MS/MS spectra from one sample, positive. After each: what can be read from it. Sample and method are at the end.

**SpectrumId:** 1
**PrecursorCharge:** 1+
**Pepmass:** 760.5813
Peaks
* moz = 121.0659 relInt = 14
* moz = 125.0082 relInt = 10
* moz = 184.0716 relInt = 100
* moz = 185.0734 relInt = 14
* moz = 205.0815 relInt = 12
* moz = 217.0689 relInt = 10
* moz = 307.1529 relInt = 12 annotation = C17H23O5+
* moz = 339.2906 relInt = 9
* moz = 351.0944 relInt = 11
* moz = 455.1707 relInt = 9
* moz = 481.2917 relInt = 13 annotation = C23H46O8P+
* moz = 539.8920 relInt = 13
* moz = 758.5610 relInt = 11
* moz = 758.6049 relInt = 9
Annotation: Level 3: PC 34:1 | C42H82NO8P | [M+H]+. Elutes at 6.0 min.

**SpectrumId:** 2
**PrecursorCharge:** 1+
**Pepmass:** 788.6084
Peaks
* moz = 153.1039 relInt = 9
* moz = 184.0721 relInt = 100
* moz = 185.0794 relInt = 14 annotation = C9H13O4+
* moz = 201.0361 relInt = 8
* moz = 279.1052 relInt = 8
* moz = 365.2313 relInt = 8 annotation = C21H33O5+
* moz = 366.1512 relInt = 7
* moz = 414.9561 relInt = 8
* moz = 506.0276 relInt = 7
* moz = 601.5202 relInt = 8
* moz = 603.2767 relInt = 7
* moz = 605.5399 relInt = 11
* moz = 605.6275 relInt = 8
* moz = 731.4904 relInt = 7
Annotation: PC 36:1, C44H86NO8P, [M+H]+; phosphatidylcholine by its class-specific fragments. Sum composition; the individual chains are not resolved. Elutes at 6.4 min.

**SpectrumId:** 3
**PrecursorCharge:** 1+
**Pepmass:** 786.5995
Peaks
* moz = 104.1055 relInt = 11 annotation = C5H14NO+
* moz = 135.0016 relInt = 11
* moz = 156.9426 relInt = 11
* moz = 184.0724 relInt = 100
* moz = 185.0760 relInt = 21
* moz = 199.9467 relInt = 12
* moz = 347.9124 relInt = 10
* moz = 362.3458 relInt = 11
* moz = 450.8498 relInt = 10
* moz = 550.9028 relInt = 12
* moz = 603.4523 relInt = 10
* moz = 605.5457 relInt = 20 annotation = C39H73O4+
* moz = 724.4907 relInt = 10
* moz = 725.5649 relInt = 20 annotation = C42H80NO6P+•
Annotation: Fragments are those of a phosphatidylcholine. Mass fits PC 36:2, C44H84NO8P, as [M+H]+. Only the total of carbons and double bonds is known. Elutes at 6.5 min.

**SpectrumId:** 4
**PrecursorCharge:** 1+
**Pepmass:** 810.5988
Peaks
* moz = 132.1002 relInt = 10
* moz = 184.0718 relInt = 100
* moz = 185.0773 relInt = 9
* moz = 207.9989 relInt = 20 annotation = C5H7NO6P+
* moz = 239.2304 relInt = 6
* moz = 267.9698 relInt = 8
* moz = 274.0897 relInt = 7
* moz = 367.3578 relInt = 9 annotation = C24H47O2+
* moz = 494.8298 relInt = 8
* moz = 520.1888 relInt = 7
* moz = 529.0997 relInt = 6
* moz = 551.5113 relInt = 15
* moz = 552.4971 relInt = 9 annotation = C34H66NO4+
* moz = 808.5751 relInt = 9
Annotation: Level 3: PC 38:4 | C46H84NO8P | [M+H]+. Sum composition; the individual chains are not resolved. Elutes at 6.9 min.

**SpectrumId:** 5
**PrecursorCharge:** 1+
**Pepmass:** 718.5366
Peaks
* moz = 104.1068 relInt = 8 annotation = C5H14NO+
* moz = 184.0718 relInt = 100
* moz = 185.0735 relInt = 11
* moz = 239.2346 relInt = 6 annotation = C16H31O+
* moz = 263.2363 relInt = 6 annotation = C18H31O+
* moz = 306.2707 relInt = 7
* moz = 308.2901 relInt = 8
* moz = 339.2912 relInt = 11 annotation = C24H37N+•
* moz = 366.1359 relInt = 7
* moz = 575.5042 relInt = 35 annotation = C37H67O4+
* moz = 576.5091 relInt = 18 annotation = C33H71NO4P+
* moz = 577.5186 relInt = 70 annotation = C37H69O4+
* moz = 578.5237 relInt = 29
* moz = 579.5325 relInt = 10 annotation = C37H71O4+
Annotation: The ion is C39H77NO8P+. Class: Glycerophospholipids. Elutes at 7.5 min.

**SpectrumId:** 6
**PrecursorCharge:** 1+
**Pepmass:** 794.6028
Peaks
* moz = 124.9989 relInt = 8 annotation = C2H6O4P+
* moz = 184.0730 relInt = 100
* moz = 185.0760 relInt = 25
* moz = 186.0776 relInt = 13
* moz = 195.0054 relInt = 12 annotation = C5H8O6P+
* moz = 339.2813 relInt = 10
* moz = 403.2870 relInt = 8
* moz = 605.5497 relInt = 13 annotation = C39H73O4+
* moz = 605.6265 relInt = 8
* moz = 606.5457 relInt = 21 annotation = C38H72NO4+
* moz = 607.5570 relInt = 9
* moz = 664.7908 relInt = 8
* moz = 694.1649 relInt = 8
* moz = 734.5569 relInt = 10 annotation = C44H79O6P+•
Annotation: Level 3: PC O-38:5 | C46H84NO7P | [M+H]+. Only the total of carbons and double bonds is known. Elutes at 7.8 min.

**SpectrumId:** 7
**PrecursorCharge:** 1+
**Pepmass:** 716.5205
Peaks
* moz = 184.0712 relInt = 100
* moz = 327.2848 relInt = 3
* moz = 339.2841 relInt = 4
* moz = 463.3316 relInt = 3
* moz = 575.5047 relInt = 13 annotation = C37H67O4+
* moz = 576.5189 relInt = 4
* moz = 577.5139 relInt = 31 annotation = C37H69O4+
* moz = 578.5193 relInt = 12
Annotation: The ion is C39H75NO8P+. Class: Glycerophospholipids. Elutes at 8.6 min.

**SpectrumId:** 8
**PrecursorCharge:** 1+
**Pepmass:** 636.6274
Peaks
* moz = 118.0855 relInt = 10 annotation = C5H12NO2+
* moz = 125.0791 relInt = 10
* moz = 126.0526 relInt = 9
* moz = 162.0515 relInt = 12
* moz = 235.2318 relInt = 11
* moz = 245.1362 relInt = 10
* moz = 254.2419 relInt = 10
* moz = 264.2663 relInt = 100 annotation = C18H34N+
* moz = 265.2730 relInt = 15
* moz = 275.0946 relInt = 12
* moz = 282.2779 relInt = 23 annotation = C18H36NO+
* moz = 286.3148 relInt = 13
* moz = 418.3972 relInt = 10
* moz = 618.6340 relInt = 15
Annotation: [M+H]+ of Cer 18:1;O2/23:0, C41H81NO3 (rule-based lipid annotation). Double-bond positions are not determined. Elutes at 9.7 min.

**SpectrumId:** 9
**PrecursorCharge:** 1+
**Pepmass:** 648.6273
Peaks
* moz = 143.0807 relInt = 18
* moz = 236.1353 relInt = 8
* moz = 252.2677 relInt = 11 annotation = C17H34N+
* moz = 253.2720 relInt = 9
* moz = 263.1241 relInt = 9
* moz = 264.2662 relInt = 100 annotation = C18H34N+
* moz = 265.2679 relInt = 31
* moz = 282.2784 relInt = 27 annotation = C18H36NO+
* moz = 284.2970 relInt = 16
* moz = 345.3257 relInt = 8
* moz = 497.5450 relInt = 9
* moz = 633.6440 relInt = 8
* moz = 646.6236 relInt = 16
* moz = 646.6762 relInt = 8
Annotation: Head-group and chain ions give ceramide: Cer 18:1;O2/24:1, C42H81NO3, [M+H]+. Double-bond positions are not determined. Elutes at 10.4 min.

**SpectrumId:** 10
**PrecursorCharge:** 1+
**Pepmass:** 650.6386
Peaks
* moz = 205.1971 relInt = 9
* moz = 257.1401 relInt = 9
* moz = 262.2488 relInt = 35
* moz = 263.2550 relInt = 11
* moz = 264.2657 relInt = 100 annotation = C18H34N+
* moz = 265.2669 relInt = 15
* moz = 280.2625 relInt = 11 annotation = C18H34NO+
* moz = 282.2772 relInt = 16 annotation = C18H36NO+
* moz = 283.2778 relInt = 11
* moz = 284.2923 relInt = 25 annotation = C18H38NO+
* moz = 412.3829 relInt = 9
* moz = 630.6096 relInt = 8
* moz = 632.6563 relInt = 8
* moz = 650.6318 relInt = 10
Annotation: Fragments are those of a ceramide. Mass fits Cer 18:1;O2/24:0, C42H83NO3, as [M+H]+. Elutes at 11.4 min.

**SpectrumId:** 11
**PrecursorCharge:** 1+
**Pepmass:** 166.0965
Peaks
* moz = 94.0582 relInt = 6
* moz = 96.0680 relInt = 5
* moz = 103.0526 relInt = 6
* moz = 107.0604 relInt = 36 annotation = C6H7N2+ loss of C2H5NO
* moz = 108.0683 relInt = 5
* moz = 109.0765 relInt = 7 annotation = C6H9N2+ loss of C2H3NO
* moz = 110.0842 relInt = 5
* moz = 120.0854 relInt = 6
* moz = 123.0596 relInt = 7
* moz = 123.0811 relInt = 11
* moz = 124.0869 relInt = 100 annotation = C6H10N3+ loss of C2H2O
* moz = 125.0926 relInt = 7
* moz = 137.1045 relInt = 6
* moz = 148.1101 relInt = 5
Annotation: Likely formula C8H11N3O ([M+H]+, ion C8H12N3O+). Elutes at 12.4 min.
Ranked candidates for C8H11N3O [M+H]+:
- 18% N-(4,6-dimethylpyrimidin-2-yl)acetamide, CC(=O)Nc1nc(C)cc(C)n1
- 82% none of these

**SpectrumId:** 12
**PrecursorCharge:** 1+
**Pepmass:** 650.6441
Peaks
* moz = 252.2704 relInt = 16
* moz = 253.2686 relInt = 6
* moz = 262.2509 relInt = 4 annotation = C18H32N+
* moz = 264.2671 relInt = 100 annotation = C18H34N+
* moz = 265.2696 relInt = 28
* moz = 282.2792 relInt = 20 annotation = C18H36NO+
* moz = 283.2826 relInt = 7
* moz = 536.5703 relInt = 5
* moz = 537.5616 relInt = 9 annotation = C36H73O2+
* moz = 562.5905 relInt = 5 annotation = C38H76NO+ loss of C4H8O2
* moz = 616.6432 relInt = 4
* moz = 632.6446 relInt = 14
* moz = 633.6324 relInt = 6
* moz = 648.6082 relInt = 5
Annotation: ceramide; Cer 18:1;O2/24:0; C42H83NO3; [M+H]+. Elutes at 12.6 min.

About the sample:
Acquired on: maXis
Run type: blank
Title: WinCF pH Experiment Dec 2015
